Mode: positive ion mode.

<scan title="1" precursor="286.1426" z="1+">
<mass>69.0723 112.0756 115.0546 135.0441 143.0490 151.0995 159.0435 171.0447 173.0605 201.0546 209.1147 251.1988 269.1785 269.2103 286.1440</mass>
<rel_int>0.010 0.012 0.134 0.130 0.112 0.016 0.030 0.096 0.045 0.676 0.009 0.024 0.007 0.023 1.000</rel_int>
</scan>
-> Piperine, C17H19NO3, [M+H]+, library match (level 2). SMILES C1CCCN(C(=O)C=CC=Cc2ccc3c(c2)OCO3)C1. (Alkaloids and derivatives). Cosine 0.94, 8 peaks. Retention time: 0.6 min.
Peaks: 115.0546 C9H7+; 135.0441 C8H7O2+; 143.0490 C10H7O+; 159.0435 C10H7O2+; 171.0447 C11H7O2+; 173.0605 C11H9O2+ (piece *C=CC=Cc1ccc2c(c1)OCO2); 201.0546 C12H9O3+ (piece *C(=O)C=CC=Cc1ccc2c(c1)OCO2); 286.1440 C17H20NO3+ precursor

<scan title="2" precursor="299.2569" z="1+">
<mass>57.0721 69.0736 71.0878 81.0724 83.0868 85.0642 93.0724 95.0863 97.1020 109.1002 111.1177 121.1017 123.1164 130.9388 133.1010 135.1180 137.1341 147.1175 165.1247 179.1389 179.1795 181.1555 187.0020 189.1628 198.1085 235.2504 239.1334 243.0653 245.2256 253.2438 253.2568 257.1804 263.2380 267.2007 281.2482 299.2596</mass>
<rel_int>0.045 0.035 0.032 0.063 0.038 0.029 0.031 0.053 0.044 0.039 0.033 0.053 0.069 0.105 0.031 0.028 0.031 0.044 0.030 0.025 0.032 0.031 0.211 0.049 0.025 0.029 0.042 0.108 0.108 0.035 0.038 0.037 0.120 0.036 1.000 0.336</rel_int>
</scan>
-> Likely formula C18H34O3 ([M+H]+, ion C18H35O3+). Class: Fatty Acyls. Estimated probability 0.96. Retention time: 1.0 min.
Peaks: 95.0863 C7H11+; 97.1020 C7H13+; 121.1017 C9H13+; 123.1164 C9H15+; 147.1175 C11H15+; 245.2256 C18H29+; 263.2380 C18H31O+; 281.2482 C18H33O2+; 299.2596 C18H35O3+ precursor
Possible structures for C18H34O3 [M+H]+ (probability): 10-Oxooctadecanoic acid, CCCCCCCCC(=O)CCCCCCCCC(=O)O 0.16; FA 18:1+1O, CCCCCCCCC1OC1CCCCCCCC(=O)O 0.07; 9-Oxooctadecanoic acid, CCCCCCCCCC(=O)CCCCCCCC(=O)O 0.04; 8-oxo-octadecanoic acid, CCCCCCCCCCC(=O)CCCCCCC(=O)O 0.04; not listed 0.69

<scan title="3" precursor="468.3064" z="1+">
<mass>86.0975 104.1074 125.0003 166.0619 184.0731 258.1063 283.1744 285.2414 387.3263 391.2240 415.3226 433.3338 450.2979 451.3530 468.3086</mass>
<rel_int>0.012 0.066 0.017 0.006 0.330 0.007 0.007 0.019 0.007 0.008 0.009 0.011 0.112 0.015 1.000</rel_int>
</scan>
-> [M+H]+ of LPC 14:0, C22H46NO7P (rule-based lipid annotation). Retention time: 1.0 min.
Peaks: 104.1074 C5H14NO+; 125.0003 C2H6O4P+; 184.0731 C5H15NO4P+; 285.2414 C17H33O3+; 450.2979 C22H45NO6P+; 468.3086 C22H47NO7P+ precursor

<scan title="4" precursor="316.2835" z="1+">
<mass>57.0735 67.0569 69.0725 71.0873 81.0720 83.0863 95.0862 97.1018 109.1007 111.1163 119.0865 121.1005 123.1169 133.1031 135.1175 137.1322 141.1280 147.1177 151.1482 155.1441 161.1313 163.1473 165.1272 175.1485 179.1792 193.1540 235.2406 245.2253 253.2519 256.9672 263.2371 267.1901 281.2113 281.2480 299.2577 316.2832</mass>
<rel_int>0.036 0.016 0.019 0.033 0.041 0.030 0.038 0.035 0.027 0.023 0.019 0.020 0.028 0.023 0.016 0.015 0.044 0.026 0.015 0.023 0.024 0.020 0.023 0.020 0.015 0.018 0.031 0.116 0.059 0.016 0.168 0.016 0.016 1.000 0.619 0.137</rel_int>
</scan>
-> Likely formula C18H34O3 ([M+NH4]+, ion C18H38NO3+). Class: Fatty Acyls. Estimated probability 0.98. Retention time: 1.0 min.
Peaks: 141.1280 C9H17O+; 245.2253 C18H29+; 253.2519 C17H33O+; 263.2371 C18H31O+; 281.2480 C18H33O2+; 299.2577 C18H35O3+; 316.2832 C18H38NO3+ precursor
Possible structures for C18H34O3 [M+NH4]+ (probability): 10-Oxooctadecanoic acid, CCCCCCCCC(=O)CCCCCCCCC(=O)O 0.19; FA 18:1+1O, CCCCCCCCC1OC1CCCCCCCC(=O)O 0.13; 9-Oxooctadecanoic acid, CCCCCCCCCC(=O)CCCCCCCC(=O)O 0.10; 8-oxo-octadecanoic acid, CCCCCCCCCCC(=O)CCCCCCC(=O)O 0.03; 12-Oxooctadecanoic acid, CCCCCCC(=O)CCCCCCCCCCC(=O)O 0.03; not listed 0.52

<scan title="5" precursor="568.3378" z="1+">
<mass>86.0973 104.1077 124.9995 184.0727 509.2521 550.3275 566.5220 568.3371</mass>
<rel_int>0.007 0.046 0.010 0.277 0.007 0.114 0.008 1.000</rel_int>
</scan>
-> Lipid: LPC 22:6 (C30H50NO7P, [M+H]+). Retention time: 1.2 min.
Peaks: 104.1077 C5H14NO+; 184.0727 C5H15NO4P+; 550.3275 C30H49NO6P+; 568.3371 C30H51NO7P+ precursor

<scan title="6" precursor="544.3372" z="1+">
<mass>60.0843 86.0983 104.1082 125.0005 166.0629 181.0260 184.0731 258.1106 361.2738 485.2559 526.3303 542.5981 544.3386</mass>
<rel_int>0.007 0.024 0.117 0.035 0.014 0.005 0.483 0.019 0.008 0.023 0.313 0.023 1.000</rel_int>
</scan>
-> lysophosphatidylcholine; LPC 20:4; C28H50NO7P; [M+H]+. Retention time: 1.2 min.
Peaks: 125.0005 C2H6O4P+; 184.0731 C5H15NO4P+; 258.1106 C8H21NO6P+; 526.3303 C28H49NO6P+; 544.3386 C28H51NO7P+ precursor

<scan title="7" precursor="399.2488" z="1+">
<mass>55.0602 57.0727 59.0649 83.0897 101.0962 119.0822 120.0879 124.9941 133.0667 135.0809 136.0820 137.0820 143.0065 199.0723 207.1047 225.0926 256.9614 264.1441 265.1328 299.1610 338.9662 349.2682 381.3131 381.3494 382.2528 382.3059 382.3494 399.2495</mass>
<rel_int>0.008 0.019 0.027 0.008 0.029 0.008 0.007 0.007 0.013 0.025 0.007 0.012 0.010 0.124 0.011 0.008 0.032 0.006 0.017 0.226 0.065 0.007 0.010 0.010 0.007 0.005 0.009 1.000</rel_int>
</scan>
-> Tri(butoxyethyl)phosphate, CCCCOCCOP(=O)(OCCOCCCC)OCCOCCCC or a close isomer (C18H39O7P, [M+H]+). Class: Organic phosphoric acids and derivatives. Estimated probability 0.92. Retention time: 1.2 min.
Peaks: 101.0962 C6H13O+; 135.0809 C9H11O+; 137.0820 C5H13O4+; 199.0723 C6H16O5P+; 299.1610 C12H28O6P+; 399.2495 C18H40O7P+ precursor
Possible structures for C18H39O7P [M+H]+ (probability): Tri(butoxyethyl)phosphate, CCCCOCCOP(=O)(OCCOCCCC)OCCOCCCC 0.47; not listed 0.53

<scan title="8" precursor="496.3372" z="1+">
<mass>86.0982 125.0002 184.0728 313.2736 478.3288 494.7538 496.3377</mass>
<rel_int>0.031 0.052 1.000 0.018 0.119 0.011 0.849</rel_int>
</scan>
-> The ion is C24H51NO7P+. Class: Glycerophospholipids. Estimated probability 0.99. Retention time: 1.3 min.
Peaks: 125.0002 C2H6O4P+; 184.0728 C5H15NO4P+; 478.3288 C24H49NO6P+; 496.3377 C24H51NO7P+ precursor

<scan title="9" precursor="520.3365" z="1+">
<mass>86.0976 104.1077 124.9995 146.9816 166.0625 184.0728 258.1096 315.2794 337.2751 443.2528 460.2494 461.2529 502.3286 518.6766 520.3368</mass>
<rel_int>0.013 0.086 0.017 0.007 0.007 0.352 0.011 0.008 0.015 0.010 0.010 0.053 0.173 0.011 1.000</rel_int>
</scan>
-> Level 3: LPC 18:2 | C26H50NO7P | [M+H]+. Retention time: 1.4 min.
Peaks: 104.1077 C5H14NO+; 124.9995 C2H6O4P+; 184.0728 C5H15NO4P+; 337.2751 C21H37O3+; 502.3286 C26H49NO6P+; 520.3368 C26H51NO7P+ precursor

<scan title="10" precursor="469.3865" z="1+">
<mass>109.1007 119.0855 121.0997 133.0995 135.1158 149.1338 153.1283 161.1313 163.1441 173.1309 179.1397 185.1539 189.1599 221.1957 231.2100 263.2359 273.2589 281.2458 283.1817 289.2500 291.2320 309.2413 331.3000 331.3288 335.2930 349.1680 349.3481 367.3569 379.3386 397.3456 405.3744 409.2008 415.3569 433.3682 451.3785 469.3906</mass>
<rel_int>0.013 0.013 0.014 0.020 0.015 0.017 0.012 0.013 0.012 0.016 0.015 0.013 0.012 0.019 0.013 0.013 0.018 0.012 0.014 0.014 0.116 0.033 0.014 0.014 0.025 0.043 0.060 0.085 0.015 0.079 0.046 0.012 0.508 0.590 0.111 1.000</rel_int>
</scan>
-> Likely formula C28H52O5 ([M+H]+, ion C28H53O5+). Estimated probability 0.86. Retention time: 1.5 min.
Peaks: 309.2413 C19H33O3+; 335.2930 C22H39O2+; 349.3481 C24H45O+; 367.3569 C24H47O2+; 397.3456 C28H45O+; 405.3744 C27H49O2+; 415.3569 C28H47O2+; 433.3682 C28H49O3+; 451.3785 C28H51O4+; 469.3906 C28H53O5+ precursor

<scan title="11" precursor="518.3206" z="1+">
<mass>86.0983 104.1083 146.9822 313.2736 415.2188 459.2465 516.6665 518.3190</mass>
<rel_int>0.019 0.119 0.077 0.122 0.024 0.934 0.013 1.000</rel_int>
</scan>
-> Lipid LPC 16:0 (C24H50NO7P, [M+Na]+), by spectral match. Class: lysophosphatidylcholine. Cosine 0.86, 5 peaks. Retention time: 1.5 min.
Peaks: 146.9822 C2H5NaO4P+; 313.2736 C19H37O3+; 459.2465 C21H41NaO7P+; 518.3190 C24H50NNaO7P+ precursor

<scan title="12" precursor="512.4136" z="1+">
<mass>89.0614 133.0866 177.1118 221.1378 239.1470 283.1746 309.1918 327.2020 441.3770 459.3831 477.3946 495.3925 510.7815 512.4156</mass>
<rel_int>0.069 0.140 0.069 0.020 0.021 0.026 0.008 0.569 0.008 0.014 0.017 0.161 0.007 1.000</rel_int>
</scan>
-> Likely formula C26H54O8 ([M+NH4]+, ion C26H58NO8+). Class: Organooxygen compounds. Estimated probability 0.97. Retention time: 1.6 min.
Peaks: 133.0866 C6H13O3+; 177.1118 C8H17O4+; 283.1746 C12H27O7+; 327.2020 C14H31O8+; 495.3925 C26H55O8+; 512.4156 C26H58NO8+ precursor
Possible structures for C26H54O8 [M+NH4]+ (probability): Dodecylheptaglycol, CCCCCCCCCCCCOCCOCCOCCOCCOCCOCCOCCO 0.18; CCCCCCCCCCC(C)OCCOCCOCCOCCOCCOCCOCCO (in silico) 0.07; CCCCCCCC(CCCC)OCCOCCOCCOCCOCCOCCOCCO 0.06; not listed 0.69

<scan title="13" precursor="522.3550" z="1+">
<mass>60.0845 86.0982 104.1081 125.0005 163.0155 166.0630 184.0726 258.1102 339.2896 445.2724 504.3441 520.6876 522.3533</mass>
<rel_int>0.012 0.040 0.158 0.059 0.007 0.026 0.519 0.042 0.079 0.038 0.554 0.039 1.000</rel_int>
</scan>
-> Level 3: LPC 18:1 | C26H52NO7P | [M+H]+. Retention time: 1.7 min.
Peaks: 104.1081 C5H14NO+; 125.0005 C2H6O4P+; 166.0630 C5H13NO3P+; 184.0726 C5H15NO4P+; 258.1102 C8H21NO6P+; 339.2896 C21H39O3+; 445.2724 C23H42O6P+; 504.3441 C26H51NO6P+; 522.3533 C26H53NO7P+ precursor

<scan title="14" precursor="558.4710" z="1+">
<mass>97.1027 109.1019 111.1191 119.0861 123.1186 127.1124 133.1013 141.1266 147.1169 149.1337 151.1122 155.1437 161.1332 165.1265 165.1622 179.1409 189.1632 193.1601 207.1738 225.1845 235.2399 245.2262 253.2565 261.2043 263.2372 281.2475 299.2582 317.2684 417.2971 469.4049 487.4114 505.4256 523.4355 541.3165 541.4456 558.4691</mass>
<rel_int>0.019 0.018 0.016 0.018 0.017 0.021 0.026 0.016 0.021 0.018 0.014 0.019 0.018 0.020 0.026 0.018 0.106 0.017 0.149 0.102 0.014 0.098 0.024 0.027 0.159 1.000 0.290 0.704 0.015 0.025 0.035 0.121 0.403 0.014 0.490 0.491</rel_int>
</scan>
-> Ion formula probably C32H64NO6+. Estimated probability 0.89. Retention time: 1.8 min.
Peaks: 189.1632 C14H21+; 207.1738 C14H23O+; 225.1845 C14H25O2+; 245.2262 C18H29+; 263.2372 C18H31O+; 281.2475 C18H33O2+; 299.2582 C18H35O3+; 317.2684 C18H37O4+; 505.4256 C32H57O4+; 523.4355 C32H59O5+; 541.4456 C32H61O6+; 558.4691 C32H64NO6+ precursor

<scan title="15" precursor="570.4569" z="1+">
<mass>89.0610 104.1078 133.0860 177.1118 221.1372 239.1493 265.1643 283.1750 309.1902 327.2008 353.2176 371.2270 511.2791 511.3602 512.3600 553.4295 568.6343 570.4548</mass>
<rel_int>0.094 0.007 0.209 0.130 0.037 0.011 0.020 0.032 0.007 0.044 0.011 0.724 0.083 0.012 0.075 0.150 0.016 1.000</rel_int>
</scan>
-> Likely formula C29H60O9 ([M+NH4]+, ion C29H64NO9+). Class: Organooxygen compounds. Estimated probability 0.96. Retention time: 1.9 min.
Peaks: 133.0860 C6H13O3+; 177.1118 C8H17O4+; 221.1372 C10H21O5+; 283.1750 C12H27O7+; 327.2008 C14H31O8+; 371.2270 C16H35O9+; 553.4295 C29H61O9+; 570.4548 C29H64NO9+ precursor
Possible structures for C29H60O9 [M+NH4]+ (probability): CCCCCCCCCCCC(C)OCCOCCOCCOCCOCCOCCOCCOCCO 0.23; CCCCCCCCCCCCCOCCOCCOCCOCCOCCOCCOCCOCCO 0.06; CCCCCCC(CCCCCC)OCCOCCOCCOCCOCCOCCOCCOCCO (in silico) 0.03; not listed 0.68

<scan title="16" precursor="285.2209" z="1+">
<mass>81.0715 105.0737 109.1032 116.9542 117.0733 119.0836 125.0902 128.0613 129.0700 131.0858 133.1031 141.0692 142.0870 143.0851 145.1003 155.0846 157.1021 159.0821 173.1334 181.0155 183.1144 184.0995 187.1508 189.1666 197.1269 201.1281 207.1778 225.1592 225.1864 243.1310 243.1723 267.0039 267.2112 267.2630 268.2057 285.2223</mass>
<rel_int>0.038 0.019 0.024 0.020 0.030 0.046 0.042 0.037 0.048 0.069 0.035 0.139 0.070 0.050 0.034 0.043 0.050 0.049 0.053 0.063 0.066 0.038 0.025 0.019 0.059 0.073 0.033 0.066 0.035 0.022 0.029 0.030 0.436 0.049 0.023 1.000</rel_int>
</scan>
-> The ion is C20H29O+. Estimated probability 0.98. Retention time: 1.9 min.
Peaks: 129.0700 C10H9+; 131.0858 C10H11+; 141.0692 C11H9+; 143.0851 C11H11+; 157.1021 C12H13+; 173.1334 C13H17+; 201.1281 C14H17O+; 267.2112 C20H27+; 285.2223 C20H29O+ precursor

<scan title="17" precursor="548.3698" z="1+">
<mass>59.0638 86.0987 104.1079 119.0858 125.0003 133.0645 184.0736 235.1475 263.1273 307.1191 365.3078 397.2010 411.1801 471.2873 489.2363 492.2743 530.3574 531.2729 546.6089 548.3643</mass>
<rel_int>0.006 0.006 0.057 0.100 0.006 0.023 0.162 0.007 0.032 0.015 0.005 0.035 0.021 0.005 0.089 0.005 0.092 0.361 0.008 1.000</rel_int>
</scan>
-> lysophosphatidylcholine; LPC 20:2; C28H54NO7P; [M+H]+. Double-bond position and branching are not determined. Retention time: 1.9 min.
Peaks: 104.1079 C5H14NO+; 119.0858 C9H11+; 133.0645 C9H9O+; 184.0736 C5H15NO4P+; 263.1273 C15H19O4+

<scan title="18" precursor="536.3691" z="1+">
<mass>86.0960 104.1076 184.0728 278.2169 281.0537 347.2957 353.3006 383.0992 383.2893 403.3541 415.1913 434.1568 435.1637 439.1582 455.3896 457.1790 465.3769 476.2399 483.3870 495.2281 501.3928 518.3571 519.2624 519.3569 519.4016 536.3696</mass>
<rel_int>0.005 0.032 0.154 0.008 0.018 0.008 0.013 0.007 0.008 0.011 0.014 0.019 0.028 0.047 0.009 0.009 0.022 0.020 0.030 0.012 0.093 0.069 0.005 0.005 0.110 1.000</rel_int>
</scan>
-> Fragments are those of a lysophosphatidylcholine. Mass fits LPC 19:1, C27H54NO7P, as [M+H]+. Double-bond position and branching are not determined. Retention time: 2.0 min.
Peaks: 104.1076 C5H14NO+; 184.0728 C5H15NO4P+; 536.3696 C27H55NO7P+ precursor

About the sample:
Run type: pooled QC
Title: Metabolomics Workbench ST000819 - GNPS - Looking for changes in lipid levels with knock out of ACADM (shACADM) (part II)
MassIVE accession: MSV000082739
